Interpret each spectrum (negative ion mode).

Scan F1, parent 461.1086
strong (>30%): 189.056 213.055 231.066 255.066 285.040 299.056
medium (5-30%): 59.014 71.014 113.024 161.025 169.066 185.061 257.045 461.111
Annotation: Peaks explained: 299.056 C16H11O6-, 255.066 C15H11O4-, 213.055 C13H9O3-. C22H21O11-; most likely C22H22O11 as [M-H]-. No structure assigned. Confidence 0.98. Collision energy 27.5.

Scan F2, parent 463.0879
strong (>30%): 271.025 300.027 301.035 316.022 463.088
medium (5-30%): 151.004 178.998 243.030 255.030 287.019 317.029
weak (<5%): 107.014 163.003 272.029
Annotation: [M-H]- of C21H20O12: Myricitrin, CC1OC(Oc2c(-c3cc(O)c(O)c(O)c3)oc3cc(O)cc(O)c3c2=O)C(O)C(O)C1O, or an isomer much like it. Confidence 0.96. Collision energy 27.5.
Candidates for C21H20O12 [M-H]-, with the chance of each: Myricitrin, CC1OC(Oc2c(-c3cc(O)c(O)c(O)c3)oc3cc(O)cc(O)c3c2=O)C(O)C(O)C1O 32% | none of these 68%

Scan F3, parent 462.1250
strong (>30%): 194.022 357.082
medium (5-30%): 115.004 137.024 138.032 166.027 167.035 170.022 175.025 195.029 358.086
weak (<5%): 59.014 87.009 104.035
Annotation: Unassigned. Collision energy 27.5.

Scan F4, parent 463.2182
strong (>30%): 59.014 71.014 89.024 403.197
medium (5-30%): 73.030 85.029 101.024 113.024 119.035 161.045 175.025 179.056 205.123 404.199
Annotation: Fragment formulas: 403.197 C19H31O9-, 59.014 C2H3O2-. C21H35O11-; most likely C19H32O9 as [M+CH3COO]-. No structure assigned. Confidence 0.72. Collision energy 27.5.

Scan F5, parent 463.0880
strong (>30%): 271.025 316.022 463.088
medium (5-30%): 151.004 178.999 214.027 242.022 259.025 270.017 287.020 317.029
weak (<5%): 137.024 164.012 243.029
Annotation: Main product ions: 259.025 C13H7O6-, 243.029 C13H7O5-, 137.024 C7H5O3-. [M-H]- of Myricitrin (C21H20O12); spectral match. CC1OC(Oc2c(-c3cc(O)c(O)c(O)c3)oc3cc(O)cc(O)c3c2=O)C(O)C(O)C1O No standard was run, so an isomer is possible. Collision energy 27.5.

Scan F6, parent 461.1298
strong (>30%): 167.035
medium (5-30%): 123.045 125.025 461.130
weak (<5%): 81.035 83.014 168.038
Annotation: Peaks explained: 167.035 C8H7O4-, 125.025 C6H5O3-, 123.045 C7H7O2-. Ion formula C19H25O13-; adduct and structure open. Confidence 1.00. Collision energy 27.5.

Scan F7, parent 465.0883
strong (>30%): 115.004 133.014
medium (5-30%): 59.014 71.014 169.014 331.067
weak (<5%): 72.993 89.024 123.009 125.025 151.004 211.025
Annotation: Fragments: 331.067 C13H15O10-, 133.014 C4H5O5-, 115.004 C4H3O4-. Ion formula probably C17H21O15-. Confidence 0.77. Collision energy 27.5.

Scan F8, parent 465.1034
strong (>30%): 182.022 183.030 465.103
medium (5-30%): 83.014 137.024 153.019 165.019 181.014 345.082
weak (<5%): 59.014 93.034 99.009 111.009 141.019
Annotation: Main product ions: 345.082 C14H17O10-, 183.030 C8H7O5-, 137.024 C7H5O3-. C21H21O12-; most likely C21H22O12 as [M-H]-. No structure assigned. Confidence 0.99. Collision energy 27.5.

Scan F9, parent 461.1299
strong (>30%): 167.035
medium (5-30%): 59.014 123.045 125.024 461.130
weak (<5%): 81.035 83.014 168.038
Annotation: Fragment formulas: 167.035 C8H7O4-, 123.045 C7H7O2-, 59.014 C2H3O2-. C19H25O13-; most likely C19H26O13 as [M-H]-. No structure assigned. Likely class: Organooxygen compounds. Confidence 0.99. Collision energy 27.5.

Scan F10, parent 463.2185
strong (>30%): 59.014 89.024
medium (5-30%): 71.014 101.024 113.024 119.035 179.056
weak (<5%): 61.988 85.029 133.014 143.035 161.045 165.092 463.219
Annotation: Ion formula C21H35O11-; adduct and structure open. Confidence 0.99. Collision energy 27.5.

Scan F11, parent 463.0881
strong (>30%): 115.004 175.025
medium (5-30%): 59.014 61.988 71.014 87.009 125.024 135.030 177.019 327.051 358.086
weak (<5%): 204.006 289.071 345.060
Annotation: Fragment formulas: 175.025 C6H7O6-, 115.004 C4H3O4-. C21H19O12-; most likely C21H20O12 as [M-H]-. No structure assigned. Confidence 0.95. Collision energy 27.5.

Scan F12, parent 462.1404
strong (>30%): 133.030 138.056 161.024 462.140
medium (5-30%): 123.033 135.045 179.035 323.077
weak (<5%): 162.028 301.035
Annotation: Formula only (level 4): C22H25NO10, [M-H]-. Collision energy 27.5.

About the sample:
Species named by the depositors: Pleuropterus multiflorus
Instrument: Q Exactive
Project: Reference metabolome of Pleuropterus multiflorus, several tissues, redundant spectra removed
